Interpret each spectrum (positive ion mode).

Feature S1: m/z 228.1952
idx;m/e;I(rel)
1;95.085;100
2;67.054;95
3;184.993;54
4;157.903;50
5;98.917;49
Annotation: Composition C13H26NO2+; not identified further. RT = 15.4 min Energy setting: 50.
Fragment ions: m/z 67.054 C5H7+ | m/z 95.085 C7H11+

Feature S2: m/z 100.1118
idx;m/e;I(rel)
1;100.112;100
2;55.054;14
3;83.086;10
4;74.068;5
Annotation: Composition C6H14N+; not identified further. RT = 15.4 min Energy setting: 50.
Fragment ions: m/z 55.054 C4H7+ loss of C2H7N | m/z 83.086 C6H11+ loss of NH3 | m/z 100.112 precursor

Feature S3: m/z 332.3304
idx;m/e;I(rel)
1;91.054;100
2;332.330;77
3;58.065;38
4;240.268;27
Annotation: [M]+ of C23H42N: Benzyl-dimethyl-tetradecylammonium, CCCCCCCCCCCCCC[N+](C)(C)Cc1ccccc1, or an isomer much like it. Likely class: Benzene and substituted derivatives. RT = 15.4 min Energy setting: 50.
Fragment ions: m/z 58.065 C3H8N+ | m/z 91.054 C7H7+ | m/z 240.268 C16H34N+ loss of C7H8 | m/z 332.330 precursor
Chance of each structure for C23H42N [M]+: Benzyl-dimethyl-tetradecylammonium, CCCCCCCCCCCCCC[N+](C)(C)Cc1ccccc1 97% | not listed 3%

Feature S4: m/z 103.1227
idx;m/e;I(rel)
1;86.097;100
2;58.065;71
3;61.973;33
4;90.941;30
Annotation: Ion C5H15N2+, likely [M+H]+ of C5H14N2; structure open. Likely class: Organonitrogen compounds. RT = 15.4 min Energy setting: 50.
Fragment ions: m/z 58.065 C3H8N+ loss of C2H7N | m/z 86.097 C5H12N+ loss of NH3
Chance of each structure for C5H14N2 [M+H]+: Dimethylaminopropylamine, CN(C)CCCN 25% | Cadaverine, NCCCCCN 5% | not listed 70%

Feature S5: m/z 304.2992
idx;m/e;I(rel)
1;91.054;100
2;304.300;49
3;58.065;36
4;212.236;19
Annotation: [M]+ of C21H38N: Benzododecinium, CCCCCCCCCCCC[N+](C)(C)Cc1ccccc1, or an isomer much like it. Likely class: Benzene and substituted derivatives. RT = 15.4 min Energy setting: 50.
Fragment ions: m/z 58.065 C3H8N+ | m/z 91.054 C7H7+ | m/z 212.236 C14H30N+ loss of C7H8 | m/z 304.300 precursor
Chance of each structure for C21H38N [M]+: Benzododecinium, CCCCCCCCCCCC[N+](C)(C)Cc1ccccc1 97% | not listed 3%

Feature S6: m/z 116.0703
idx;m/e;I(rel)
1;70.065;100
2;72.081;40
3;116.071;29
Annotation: [M+H]+ of C5H9NO2: Proline, O=C(O)C1CCCN1. Likely class: Carboxylic acids and derivatives. RT = 15.4 min Energy setting: 50.
Fragment ions: m/z 70.065 C4H8N+ pyrrolinium (proline/pyrrolidine immonium) | m/z 72.081 C4H10N+ loss of CO2 | m/z 116.071 precursor
Chance of each structure for C5H9NO2 [M+H]+: Proline, O=C(O)C1CCCN1 96% | not listed 4%

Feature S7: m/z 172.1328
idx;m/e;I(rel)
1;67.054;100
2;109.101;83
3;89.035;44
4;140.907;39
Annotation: Composition C9H18NO2+; not identified further. RT = 15.4 min Energy setting: 50.
Fragment ions: m/z 67.054 C5H7+ | m/z 109.101 C8H13+ loss of CH5NO2

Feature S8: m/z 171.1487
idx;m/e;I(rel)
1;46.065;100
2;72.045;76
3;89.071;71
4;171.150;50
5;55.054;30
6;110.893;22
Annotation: [M+H]+ of C9H18N2O: 3-Cyclohexyl-1,1-dimethylurea, CN(C)C(=O)NC1CCCCC1. Likely class: Organic carbonic acids and derivatives. RT = 15.4 min Energy setting: 50.
Fragment ions: m/z 46.065 C2H8N+ | m/z 55.054 C4H7+ | m/z 72.045 C3H6NO+ loss of C6H13N | m/z 89.071 C3H9N2O+ loss of C6H10 | m/z 171.150 precursor
Chance of each structure for C9H18N2O [M+H]+: 3-Cyclohexyl-1,1-dimethylurea, CN(C)C(=O)NC1CCCCC1 91% | not listed 9%

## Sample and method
MS platform: Thermo Orbitrap Exploris 240
Sample metadata: run type: blank
Project: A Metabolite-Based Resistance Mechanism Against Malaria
